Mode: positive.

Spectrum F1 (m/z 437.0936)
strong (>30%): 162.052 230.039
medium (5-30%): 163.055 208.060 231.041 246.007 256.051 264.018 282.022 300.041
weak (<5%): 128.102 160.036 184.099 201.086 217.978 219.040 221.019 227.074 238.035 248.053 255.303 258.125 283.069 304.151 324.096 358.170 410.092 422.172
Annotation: Ion formula C20H18N2NaO8+; adduct and structure open. Retention time: 172 s.
Peak assignments: m/z 162.052 C7H9NNaO2+; m/z 230.039 C10H9NNaO4+; m/z 282.022 C11H8NO8+

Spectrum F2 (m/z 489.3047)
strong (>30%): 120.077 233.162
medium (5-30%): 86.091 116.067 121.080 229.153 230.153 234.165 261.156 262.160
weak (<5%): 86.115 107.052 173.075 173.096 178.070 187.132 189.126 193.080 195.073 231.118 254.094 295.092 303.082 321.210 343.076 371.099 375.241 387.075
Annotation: Ion C26H41N4O5+, likely [M+H]+ of C26H40N4O5; structure open. Retention time: 245 s.
Peak assignments: m/z 195.073 C9H11N2O3+; m/z 229.153 C11H21N2O3+; m/z 233.162 C14H21N2O+; m/z 261.156 C15H21N2O2+

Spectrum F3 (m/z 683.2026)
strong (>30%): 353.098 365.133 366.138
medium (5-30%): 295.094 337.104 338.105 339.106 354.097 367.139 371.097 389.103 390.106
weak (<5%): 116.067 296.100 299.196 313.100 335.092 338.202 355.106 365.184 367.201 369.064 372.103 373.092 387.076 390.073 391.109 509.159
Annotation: Ion formula C36H36NaO12+; adduct and structure open. Retention time: 247 s.
Peak assignments: m/z 295.094 C18H15O4+; m/z 337.104 C20H17O5+; m/z 339.106 C16H19O8+; m/z 354.097 C25H15NaO+•

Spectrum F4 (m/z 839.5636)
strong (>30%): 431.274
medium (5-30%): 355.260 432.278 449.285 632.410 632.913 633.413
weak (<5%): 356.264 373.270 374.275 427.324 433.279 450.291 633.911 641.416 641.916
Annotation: Ion formula C48H80NaO10+; adduct and structure open. Retention time: 304 s.
Peak assignments: m/z 355.260 C24H35O2+

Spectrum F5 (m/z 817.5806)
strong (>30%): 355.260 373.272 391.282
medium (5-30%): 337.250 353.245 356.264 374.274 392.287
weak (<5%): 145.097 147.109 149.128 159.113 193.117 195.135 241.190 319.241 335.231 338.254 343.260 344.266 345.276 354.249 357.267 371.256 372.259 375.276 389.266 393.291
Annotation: Ion formula C48H81O10+; adduct and structure open. Retention time: 313 s.
Peak assignments: m/z 337.250 C24H33O+; m/z 353.245 C24H33O2+; m/z 355.260 C24H35O2+; m/z 371.256 C24H35O3+; m/z 373.272 C24H37O3+; m/z 389.266 C24H37O4+; m/z 391.282 C24H39O4+

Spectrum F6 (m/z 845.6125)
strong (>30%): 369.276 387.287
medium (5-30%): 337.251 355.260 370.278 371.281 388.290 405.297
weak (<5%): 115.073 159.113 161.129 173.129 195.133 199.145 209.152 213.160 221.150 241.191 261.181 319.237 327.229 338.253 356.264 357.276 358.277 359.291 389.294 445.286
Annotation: Ion formula C50H85O10+; adduct and structure open. Likely class: Steroids and steroid derivatives. Retention time: 344 s.
Peak assignments: m/z 337.251 C24H33O+; m/z 355.260 C24H35O2+; m/z 357.276 C24H37O2+; m/z 369.276 C25H37O2+; m/z 387.287 C25H39O3+; m/z 405.297 C25H41O4+
Candidates for C25H42O5 [2M+H]+, with the chance of each: Cholic Acid, Methyl Ester, COC(=O)CCC(C)C1CCC2C3C(O)CC4CC(O)CCC4(C)C3CC(O)C12C 0.30; COC(=O)CCC(C)C1CC(O)C2C3C(O)CC4CC(O)CCC4(C)C3CCC12C 0.04; COC(=O)CCC(C)C1CCC2C3CCC4(O)CC(O)CCC4(C)C3CC(O)C12C 0.03; other 0.63

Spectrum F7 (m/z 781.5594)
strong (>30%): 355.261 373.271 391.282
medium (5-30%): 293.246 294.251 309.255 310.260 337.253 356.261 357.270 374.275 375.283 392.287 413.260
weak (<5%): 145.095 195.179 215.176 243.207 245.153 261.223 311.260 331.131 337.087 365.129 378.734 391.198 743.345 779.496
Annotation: Ion formula C48H77O8+; adduct and structure open. Likely class: Steroids and steroid derivatives. Retention time: 357 s.
Peak assignments: m/z 293.246 C19H33O2+; m/z 309.255 C23H33+; m/z 331.131 C22H19O3+; m/z 337.087 C16H17O8+; m/z 337.253 C17H37O6+; m/z 355.261 C24H35O2+; m/z 373.271 C24H37O3+; m/z 375.283 C24H39O3+; m/z 391.282 C24H39O4+

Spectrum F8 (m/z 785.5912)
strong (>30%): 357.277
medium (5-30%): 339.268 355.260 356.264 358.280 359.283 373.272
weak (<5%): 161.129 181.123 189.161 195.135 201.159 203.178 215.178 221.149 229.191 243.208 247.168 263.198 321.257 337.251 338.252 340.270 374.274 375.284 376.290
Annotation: Ion formula C48H81O8+; adduct and structure open. Retention time: 379 s.
Peak assignments: m/z 337.251 C24H33O+; m/z 355.260 C24H35O2+; m/z 357.277 C24H37O2+; m/z 375.284 C24H39O3+
Candidates for C24H40O4 [2M+H]+, with the chance of each: Deoxycholic acid, CC(CCC(=O)O)C1CCC2C3CCC4CC(O)CCC4(C)C3CC(O)C12C 0.30; ChenoDeoxyCholic acid, CC(CCC(=O)O)C1CCC2C3C(O)CC4CC(O)CCC4(C)C3CCC12C 0.13; Hyodeoxycholic acid, CC(CCC(=O)O)C1CCC2C3CC(O)C4CC(O)CCC4(C)C3CCC12C 0.05; CC(CCC(=O)O)C1CCC2C3CCC4CC(O)CCC4(C)C3C(O)CC12C 0.04; 1beta,3alpha-Dihydroxy-5beta-cholan-24-oic Acid, CC(CCC(=O)O)C1CCC2C3CCC4CC(O)CC(O)C4(C)C3CCC12C 0.03; other 0.45

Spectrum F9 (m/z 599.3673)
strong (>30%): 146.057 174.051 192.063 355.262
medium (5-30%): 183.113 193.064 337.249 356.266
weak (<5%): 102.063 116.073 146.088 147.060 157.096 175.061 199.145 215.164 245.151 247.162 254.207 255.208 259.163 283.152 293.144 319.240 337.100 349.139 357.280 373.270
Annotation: Ion C34H51N2O7+, likely [M+NH4]+ of C34H47NO7; structure open. Retention time: 385 s.
Peak assignments: m/z 192.063 C10H10NO3+; m/z 245.151 C16H21O2+; m/z 319.240 C24H31+; m/z 337.249 C24H33O+; m/z 355.262 C24H35O2+
Candidates for C34H47NO7 [M+NH4]+, with the chance of each: CC(CCC(=O)O)C1CCC2C3C(O)CC4CC(OC(=O)CC5C(=O)Nc6ccccc65)CCC4(C)C3CC(O)C12C (in silico) 0.15; other 0.85

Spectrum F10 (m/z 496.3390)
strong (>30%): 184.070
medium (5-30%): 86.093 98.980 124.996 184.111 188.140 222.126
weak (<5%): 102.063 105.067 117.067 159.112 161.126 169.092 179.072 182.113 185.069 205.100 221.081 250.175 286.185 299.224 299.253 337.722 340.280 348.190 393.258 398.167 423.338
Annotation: Ion formula C24H51NO7P+; adduct and structure open. Retention time: 396 s.
Peak assignments: m/z 184.070 C5H15NO4P+; m/z 184.111 C13H14N+; m/z 222.126 C16H16N+

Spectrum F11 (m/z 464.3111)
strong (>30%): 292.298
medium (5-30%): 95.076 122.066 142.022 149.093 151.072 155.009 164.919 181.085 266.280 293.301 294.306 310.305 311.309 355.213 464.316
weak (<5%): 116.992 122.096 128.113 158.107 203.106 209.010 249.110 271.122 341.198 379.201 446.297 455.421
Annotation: Ion formula C23H47NO6P+; adduct and structure open. Likely class: Glycerophospholipids. Retention time: 419 s.
Peak assignments: m/z 122.096 C8H12N+; m/z 155.009 C3H8O5P+; m/z 181.085 C10H13O3+; m/z 203.106 C13H15O2+; m/z 266.280 C18H36N+; m/z 292.298 C20H38N+; m/z 446.297 C23H45NO5P+

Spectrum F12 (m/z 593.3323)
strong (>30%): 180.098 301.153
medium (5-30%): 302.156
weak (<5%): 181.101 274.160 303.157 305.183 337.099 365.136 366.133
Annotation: Ion formula C33H45N4O6+; adduct and structure open. Retention time: 429 s.
Peak assignments: m/z 301.153 C17H21N2O3+

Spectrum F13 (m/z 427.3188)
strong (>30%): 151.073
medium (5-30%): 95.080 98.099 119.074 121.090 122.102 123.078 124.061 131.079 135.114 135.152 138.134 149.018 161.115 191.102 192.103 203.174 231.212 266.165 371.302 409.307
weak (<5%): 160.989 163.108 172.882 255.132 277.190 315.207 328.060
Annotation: Ion formula C28H43O3+; adduct and structure open. Retention time: 444 s.
Peak assignments: m/z 123.078 C8H11O+; m/z 135.114 C10H15+; m/z 151.073 C9H11O2+; m/z 161.115 C8H17O3+; m/z 409.307 C28H41O2+

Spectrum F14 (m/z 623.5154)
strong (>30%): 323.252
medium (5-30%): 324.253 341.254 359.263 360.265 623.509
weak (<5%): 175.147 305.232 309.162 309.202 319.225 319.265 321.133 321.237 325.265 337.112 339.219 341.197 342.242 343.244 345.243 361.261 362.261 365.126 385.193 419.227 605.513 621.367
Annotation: Ion formula C36H72NaO6+; adduct and structure open. Retention time: 451 s.
Peak assignments: m/z 323.252 C18H36NaO3+; m/z 623.509 C36H72NaO6+ (precursor)

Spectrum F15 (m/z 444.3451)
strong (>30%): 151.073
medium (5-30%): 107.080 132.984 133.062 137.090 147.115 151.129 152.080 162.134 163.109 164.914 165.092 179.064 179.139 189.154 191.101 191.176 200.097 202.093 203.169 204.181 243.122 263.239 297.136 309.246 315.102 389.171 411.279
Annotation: Ion formula C28H46NO3+; adduct and structure open. Retention time: 499 s.
Peak assignments: m/z 147.115 C11H15+; m/z 151.073 C9H11O2+; m/z 163.109 C11H15O+

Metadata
Organism: Mus musculus
Mass spectrometer: maXis
Sample: material: feces; strain: C57BL/6NHsd
Data set: Letrozole Treated Mice Fecal Metabolome
Repository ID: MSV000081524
